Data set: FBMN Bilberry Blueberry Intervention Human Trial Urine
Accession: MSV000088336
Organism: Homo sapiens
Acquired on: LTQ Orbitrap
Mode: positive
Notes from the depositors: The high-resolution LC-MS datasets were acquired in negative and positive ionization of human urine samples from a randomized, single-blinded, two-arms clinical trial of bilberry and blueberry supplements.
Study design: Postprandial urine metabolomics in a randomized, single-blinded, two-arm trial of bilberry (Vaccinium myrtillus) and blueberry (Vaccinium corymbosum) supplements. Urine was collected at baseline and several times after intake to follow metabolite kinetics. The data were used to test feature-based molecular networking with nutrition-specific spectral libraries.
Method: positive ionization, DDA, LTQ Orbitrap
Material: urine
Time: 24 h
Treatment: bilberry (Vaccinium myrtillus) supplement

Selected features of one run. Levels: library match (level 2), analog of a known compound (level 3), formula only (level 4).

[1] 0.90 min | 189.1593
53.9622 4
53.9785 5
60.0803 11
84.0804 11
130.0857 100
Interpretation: Ion formula C9H21N2O2+; adduct and structure open. Class: Carboxylic acids and derivatives. Estimated probability 1.00.
Assigned peaks: 60.0803 = C3H10N+ | 84.0804 = C5H10N+ | 130.0857 = C6H12NO2+ (C3H9N lost)
Chance of each structure for C9H20N2O2 [M]+: Nepsilon,nepsilon,nepsilon-trimethyllysine, C[N+](C)(C)CCCCC(N)C(=O)[O-] (42%) | not listed (58%)

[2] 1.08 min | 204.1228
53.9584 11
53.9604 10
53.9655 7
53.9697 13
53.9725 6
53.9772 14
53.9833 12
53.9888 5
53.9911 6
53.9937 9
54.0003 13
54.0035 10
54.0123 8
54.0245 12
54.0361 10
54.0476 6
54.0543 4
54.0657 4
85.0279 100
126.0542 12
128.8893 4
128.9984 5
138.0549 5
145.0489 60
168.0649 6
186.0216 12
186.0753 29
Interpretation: Ion formula C9H18NO4+; adduct and structure open. Estimated probability 1.00.
Assigned peaks: 85.0279 = C4H5O2+ | 126.0542 = C6H8NO2+ (C3H10O2 lost) | 138.0549 = C7H8NO2+ (C2H10O2 lost) | 145.0489 = C6H9O4+ (C3H9N lost)

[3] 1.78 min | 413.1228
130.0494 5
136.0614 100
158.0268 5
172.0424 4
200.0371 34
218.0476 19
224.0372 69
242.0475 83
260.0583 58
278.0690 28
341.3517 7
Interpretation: Likely formula C15H20N6O6S ([M+H]+, ion C15H21N6O6S+). Class: 5'-deoxyribonucleosides. Estimated probability 0.98.
Assigned peaks: 130.0494 = C5H8NO3+ | 136.0614 = C5H6N5+ | 158.0268 = C6H8NO2S+ | 172.0424 = C7H10NO2S+ | 200.0371 = C8H10NO3S+ | 218.0476 = C8H12NO4S+ | 224.0372 = C10H10NO3S+ | 242.0475 = C10H12NO4S+ | 260.0583 = C10H14NO5S+
Chance of each structure for C15H20N6O6S [M+H]+: CC(=O)NC(CSCC1OC(n2cnc3c(N)ncnc32)C(O)C1O)C(=O)O (in silico) (19%) | not listed (81%)

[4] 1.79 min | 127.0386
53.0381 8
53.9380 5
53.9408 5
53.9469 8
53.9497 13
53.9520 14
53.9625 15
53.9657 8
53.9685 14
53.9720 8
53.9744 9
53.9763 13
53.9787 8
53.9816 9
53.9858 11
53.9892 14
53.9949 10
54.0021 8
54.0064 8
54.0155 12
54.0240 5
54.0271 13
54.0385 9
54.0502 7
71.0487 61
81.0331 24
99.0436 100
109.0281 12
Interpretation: Ion formula C6H7O3+; adduct and structure open. Estimated probability 1.00.
Assigned peaks: 53.0381 = C4H5+ (C2H2O3 lost) | 71.0487 = C4H7O+ (C2O2 lost) | 81.0331 = C5H5O+ (CH2O2 lost) | 99.0436 = C5H7O2+ (CO lost) | 109.0281 = C6H5O2+ (H2O lost)

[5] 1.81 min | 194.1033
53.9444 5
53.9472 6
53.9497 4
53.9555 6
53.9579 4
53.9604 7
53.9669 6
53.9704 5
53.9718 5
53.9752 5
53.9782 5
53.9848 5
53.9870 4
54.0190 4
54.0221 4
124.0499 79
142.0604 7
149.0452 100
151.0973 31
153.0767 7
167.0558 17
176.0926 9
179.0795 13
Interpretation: Likely formula C8H11N5O ([M+H]+, ion C8H12N5O+). Class: Imidazopyrimidines. Estimated probability 0.98.
Assigned peaks: 124.0499 = C5H6N3O+ (C3H6N2 lost) | 149.0452 = C6H5N4O+ (C2H7N lost) | 151.0973 = C7H11N4+ (HNCO lost) | 153.0767 = C6H9N4O+ (C2H3N lost) | 176.0926 = C8H10N5+ (H2O lost) | 179.0795 = C7H9N5O+•

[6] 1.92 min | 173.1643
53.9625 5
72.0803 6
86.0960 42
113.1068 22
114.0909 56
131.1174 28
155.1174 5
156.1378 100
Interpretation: Likely formula C9H20N2O ([M+H]+, ion C9H21N2O+). Class: Carboximidic acids and derivatives. Estimated probability 0.94.
Assigned peaks: 72.0803 = C4H10N+ | 86.0960 = C5H12N+ (C4H9NO lost) | 113.1068 = C6H13N2+ (C3H8O lost) | 114.0909 = C6H12NO+ (C3H9N lost) | 131.1174 = C6H15N2O+ (C3H6 lost) | 156.1378 = C9H18NO+ (NH3 lost)
Chance of each structure for C9H20N2O [M+H]+: N-(5-aminopentyl)butanamide, CCCC(=O)NCCCCCN (in silico) (10%) | N-(5-aminopentyl)-2-methylpropanamide, CC(C)C(=O)NCCCCCN (9%) | not listed (81%)

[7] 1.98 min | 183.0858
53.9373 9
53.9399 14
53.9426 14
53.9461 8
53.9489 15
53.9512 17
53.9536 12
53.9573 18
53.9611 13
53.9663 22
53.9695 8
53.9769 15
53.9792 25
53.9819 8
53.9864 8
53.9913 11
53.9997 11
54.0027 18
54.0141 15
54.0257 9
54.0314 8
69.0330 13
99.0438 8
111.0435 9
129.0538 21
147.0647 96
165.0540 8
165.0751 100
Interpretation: Ion formula C6H15O6+; adduct and structure open. Estimated probability 0.90.
Assigned peaks: 69.0330 = C4H5O+ | 99.0438 = C5H7O2+ (CH8O4 lost) | 111.0435 = C6H7O2+ (H8O4 lost) | 129.0538 = C6H9O3+ (3 H2O lost) | 147.0647 = C6H11O4+ (2 H2O lost) | 165.0751 = C6H13O5+ (H2O lost)

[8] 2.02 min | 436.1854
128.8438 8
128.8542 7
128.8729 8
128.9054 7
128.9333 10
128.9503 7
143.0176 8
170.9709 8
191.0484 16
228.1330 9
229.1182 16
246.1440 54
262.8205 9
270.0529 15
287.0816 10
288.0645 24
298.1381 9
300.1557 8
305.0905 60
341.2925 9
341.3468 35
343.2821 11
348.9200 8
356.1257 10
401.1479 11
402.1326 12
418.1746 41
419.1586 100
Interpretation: Likely formula C16H29N5O7S ([M+H]+, ion C16H30N5O7S+). Class: Polypeptides. Estimated probability 0.93.
Assigned peaks: 143.0176 = C2H7O7+ | 228.1330 = C10H18N3O3+ | 229.1182 = C10H17N2O4+ | 246.1440 = C10H20N3O4+ | 288.0645 = C10H14N3O5S+ | 298.1381 = C13H20N3O5+ | 305.0905 = C10H17N4O5S+ | 356.1257 = C15H22N3O5S+ (CH8N2O2 lost) | 401.1479 = C16H25N4O6S+ (H2O + NH3 lost) | 418.1746 = C16H28N5O6S+ (H2O lost) | 419.1586 = C16H27N4O7S+ (NH3 lost)
Chance of each structure for C16H29N5O7S [M+H]+: CC(C)CC(NC(=O)C(CC(N)=O)NC(=O)C(CO)NC(=O)C(N)CS)C(=O)O (in silico) (6%) | CCC(C)C(NC(=O)C(CC(N)=O)NC(=O)C(CO)NC(=O)C(N)CS)C(=O)O (in silico) (4%) | not listed (90%)

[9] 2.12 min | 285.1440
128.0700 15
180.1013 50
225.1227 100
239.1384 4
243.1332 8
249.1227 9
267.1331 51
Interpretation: Likely formula C13H20N2O5 ([M+H]+, ion C13H21N2O5+). Class: Carboxylic acids and derivatives. Estimated probability 0.87.
Assigned peaks: 128.0700 = C6H10NO2+ | 180.1013 = C10H14NO2+ | 225.1227 = C11H17N2O3+ (C2H4O2 lost) | 239.1384 = C12H19N2O3+ (CH2O2 lost) | 243.1332 = C11H19N2O4+ (C2H2O lost) | 249.1227 = C13H17N2O3+ (2 H2O lost) | 267.1331 = C13H19N2O4+ (H2O lost)

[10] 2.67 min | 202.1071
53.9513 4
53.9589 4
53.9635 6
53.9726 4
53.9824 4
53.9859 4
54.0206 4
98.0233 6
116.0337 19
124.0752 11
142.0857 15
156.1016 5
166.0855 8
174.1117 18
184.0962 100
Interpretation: Ion formula C9H16NO4+; adduct and structure open. Estimated probability 1.00.
Assigned peaks: 98.0233 = C4H4NO2+ | 116.0337 = C4H6NO3+ (C5H10O lost) | 124.0752 = C7H10NO+ (C2H6O3 lost) | 142.0857 = C7H12NO2+ (C2H4O2 lost) | 156.1016 = C8H14NO2+ (CH2O2 lost) | 166.0855 = C9H12NO2+ (2 H2O lost) | 174.1117 = C8H16NO3+ (CO lost) | 184.0962 = C9H14NO3+ (H2O lost)

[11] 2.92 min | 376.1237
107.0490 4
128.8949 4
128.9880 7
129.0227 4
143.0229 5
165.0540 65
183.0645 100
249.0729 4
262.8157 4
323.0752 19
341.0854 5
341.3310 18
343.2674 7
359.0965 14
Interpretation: Ion formula C15H22NO10+; adduct and structure open. Estimated probability 0.98.
Assigned peaks: 107.0490 = C7H7O+ | 165.0540 = C9H9O3+ | 183.0645 = C9H11O4+ | 323.0752 = C15H15O8+ (2 H2O + NH3 lost) | 341.0854 = C15H17O9+ (H2O + NH3 lost) | 359.0965 = C15H19O10+ (NH3 lost)

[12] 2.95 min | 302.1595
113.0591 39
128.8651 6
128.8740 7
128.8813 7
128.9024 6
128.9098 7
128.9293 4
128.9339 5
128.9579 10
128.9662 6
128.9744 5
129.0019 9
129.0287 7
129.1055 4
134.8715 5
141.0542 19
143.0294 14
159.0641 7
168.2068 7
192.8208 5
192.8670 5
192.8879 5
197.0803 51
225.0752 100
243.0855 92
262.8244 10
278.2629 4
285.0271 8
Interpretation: Ion formula C14H24NO6+; adduct and structure open. Class: Fatty Acyls. Estimated probability 0.98.
Assigned peaks: 113.0591 = C6H9O2+ | 141.0542 = C7H9O3+ | 159.0641 = C7H11O4+ | 197.0803 = C10H13O4+ | 225.0752 = C11H13O5+ (C3H11NO lost) | 243.0855 = C11H15O6+ (C3H9N lost)

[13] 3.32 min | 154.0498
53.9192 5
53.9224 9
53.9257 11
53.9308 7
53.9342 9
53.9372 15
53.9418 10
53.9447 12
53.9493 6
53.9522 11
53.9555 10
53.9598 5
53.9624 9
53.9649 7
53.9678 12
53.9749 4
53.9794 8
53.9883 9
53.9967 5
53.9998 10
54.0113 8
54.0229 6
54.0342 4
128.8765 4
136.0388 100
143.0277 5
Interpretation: Likely formula C7H7NO3 ([M+H]+, ion C7H8NO3+). Estimated probability 0.94.
Assigned peaks: 53.9967 = C2NO+ | 54.0342 = C3H4N+ | 136.0388 = C7H6NO2+ (H2O lost)

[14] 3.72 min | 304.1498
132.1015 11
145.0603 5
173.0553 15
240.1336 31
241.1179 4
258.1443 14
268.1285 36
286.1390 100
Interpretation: Likely formula C12H21N3O6 ([M+H]+, ion C12H22N3O6+). Estimated probability 0.99.
Assigned peaks: 132.1015 = C6H14NO2+ | 145.0603 = C5H9N2O3+ | 173.0553 = C6H9N2O4+ | 240.1336 = C11H18N3O3+ (CH2O2 + H2O lost) | 241.1179 = C11H17N2O4+ (CH5NO2 lost) | 258.1443 = C11H20N3O4+ (CH2O2 lost) | 268.1285 = C12H18N3O4+ (2 H2O lost) | 286.1390 = C12H20N3O5+ (H2O lost)

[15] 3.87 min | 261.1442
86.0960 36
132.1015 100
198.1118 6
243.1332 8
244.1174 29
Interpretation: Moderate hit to gamma-Glutamylleucine, CC(C)CC(NC(=O)CCC(N)C(=O)O)C(=O)O; C11H20N2O5 as [M+H]+. The formula is firmer than the structure. Belongs to Organic acids and derivatives / Carboxylic acids and derivatives.
Assigned peaks: 86.0960 = C5H12N+ | 132.1015 = C6H14NO2+ | 198.1118 = C10H16NO3+ (CH5NO2 lost) | 243.1332 = C11H19N2O4+ (H2O lost) | 244.1174 = C11H18NO5+ (NH3 lost)

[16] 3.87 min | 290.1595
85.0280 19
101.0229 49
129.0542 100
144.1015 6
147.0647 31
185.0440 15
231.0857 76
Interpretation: Ion formula C13H24NO6+; adduct and structure open. Estimated probability 1.00.
Assigned peaks: 85.0280 = C4H5O2+ | 101.0229 = C4H5O3+ | 129.0542 = C6H9O3+ | 144.1015 = C7H14NO2+ | 147.0647 = C6H11O4+ | 231.0857 = C10H15O6+ (C3H9N lost)

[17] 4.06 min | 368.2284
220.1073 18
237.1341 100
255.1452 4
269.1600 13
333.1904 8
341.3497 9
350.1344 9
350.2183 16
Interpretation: Likely formula C17H29N5O4 ([M+H]+, ion C17H30N5O4+). Class: Polypeptides. Estimated probability 0.96.
Assigned peaks: 220.1073 = C11H14N3O2+ | 237.1341 = C11H17N4O2+ | 255.1452 = C11H19N4O3+ | 269.1600 = C12H21N4O3+ (C5H9NO lost) | 333.1904 = C17H25N4O3+ (H2O + NH3 lost) | 350.2183 = C17H28N5O3+ (H2O lost)

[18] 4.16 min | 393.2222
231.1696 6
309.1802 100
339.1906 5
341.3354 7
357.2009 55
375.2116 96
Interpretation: Likely formula C17H32N2O8 ([M+H]+, ion C17H33N2O8+). Estimated probability 0.92.
Assigned peaks: 231.1696 = C11H23N2O3+ | 309.1802 = C16H25N2O4+ (CH8O4 lost) | 339.1906 = C17H27N2O5+ (3 H2O lost) | 357.2009 = C17H29N2O6+ (2 H2O lost) | 375.2116 = C17H31N2O7+ (H2O lost)

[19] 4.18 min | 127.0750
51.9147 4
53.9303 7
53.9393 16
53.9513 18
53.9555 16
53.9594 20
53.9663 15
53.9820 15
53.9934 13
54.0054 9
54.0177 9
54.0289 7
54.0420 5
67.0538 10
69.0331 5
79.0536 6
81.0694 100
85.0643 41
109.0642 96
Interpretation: Likely formula C7H10O2 ([M+H]+, ion C7H11O2+). Estimated probability 0.96.
Assigned peaks: 67.0538 = C5H7+ (C2H4O2 lost) | 69.0331 = C4H5O+ (C3H6O lost) | 79.0536 = C6H7+ (CH4O2 lost) | 81.0694 = C6H9+ (CH2O2 lost) | 85.0643 = C5H9O+ (C2H2O lost) | 109.0642 = C7H9O+ (H2O lost)

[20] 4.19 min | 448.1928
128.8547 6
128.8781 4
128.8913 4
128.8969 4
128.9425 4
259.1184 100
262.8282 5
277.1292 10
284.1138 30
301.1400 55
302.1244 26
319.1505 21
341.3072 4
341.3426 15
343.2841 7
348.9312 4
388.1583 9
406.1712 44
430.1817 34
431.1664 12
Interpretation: Likely formula C19H25N7O6 ([M+H]+, ion C19H26N7O6+). Class: Carboxylic acids and derivatives. Estimated probability 0.92.
Assigned peaks: 259.1184 = C13H15N4O2+ | 277.1292 = C13H17N4O3+ | 284.1138 = C14H14N5O2+ | 301.1400 = C14H17N6O2+ | 302.1244 = C14H16N5O3+ | 319.1505 = C14H19N6O3+ | 406.1712 = C18H24N5O6+ (CH2N2 lost) | 430.1817 = C19H24N7O5+ (H2O lost) | 431.1664 = C19H23N6O6+ (NH3 lost)
Chance of each structure for C19H25N7O6 [M+H]+: NC1=NC2NCC(CNc3ccc(C(=O)NC(CCC(=O)O)C(=O)O)cc3)NC2C(=O)N1 (13%) | NC1(CNc2ccc(C(=O)NC(CCC(=O)O)C(=O)O)cc2)NC(=O)C2=C(NCCN2)N1 (3%) | not listed (84%)

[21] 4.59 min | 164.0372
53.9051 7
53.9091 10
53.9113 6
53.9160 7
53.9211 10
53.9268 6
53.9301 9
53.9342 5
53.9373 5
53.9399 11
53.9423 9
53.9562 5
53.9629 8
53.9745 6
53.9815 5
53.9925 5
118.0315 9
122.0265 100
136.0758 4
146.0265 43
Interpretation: Likely formula C5H9NO3S ([M+H]+, ion C5H10NO3S+). Estimated probability 0.97.
Assigned peaks: 118.0315 = C4H8NOS+ (CH2O2 lost) | 122.0265 = C3H8NO2S+ (C2H2O lost) | 146.0265 = C5H8NO2S+ (H2O lost)

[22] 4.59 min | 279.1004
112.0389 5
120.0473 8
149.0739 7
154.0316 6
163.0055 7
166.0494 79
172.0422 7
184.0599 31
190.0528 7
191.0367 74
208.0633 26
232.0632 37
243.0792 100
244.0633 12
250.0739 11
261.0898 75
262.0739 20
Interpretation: Likely formula C10H18N2O5S ([M+H]+, ion C10H19N2O5S+). Estimated probability 0.99.
Assigned peaks: 112.0389 = C5H6NO2+ | 120.0473 = C4H10NOS+ | 149.0739 = C5H13N2OS+ | 154.0316 = C7H8NOS+ | 163.0055 = C5H7O4S+ | 166.0494 = C8H8NO3+ | 172.0422 = C7H10NO2S+ | 184.0599 = C8H10NO4+ (C2H9NOS lost) | 190.0528 = C7H12NO3S+ (C3H7NO2 lost) | 191.0367 = C7H11O4S+ (C3H8N2O lost) | 208.0633 = C7H14NO4S+ (C3H5NO lost) | 232.0632 = C9H14NO4S+ (CH5NO lost) | 243.0792 = C10H15N2O3S+ (2 H2O lost) | 244.0633 = C10H14NO4S+ (H2O + NH3 lost) | 250.0739 = C9H16NO5S+ (CH3N lost) | 261.0898 = C10H17N2O4S+ (H2O lost) | 262.0739 = C10H16NO5S+ (NH3 lost)
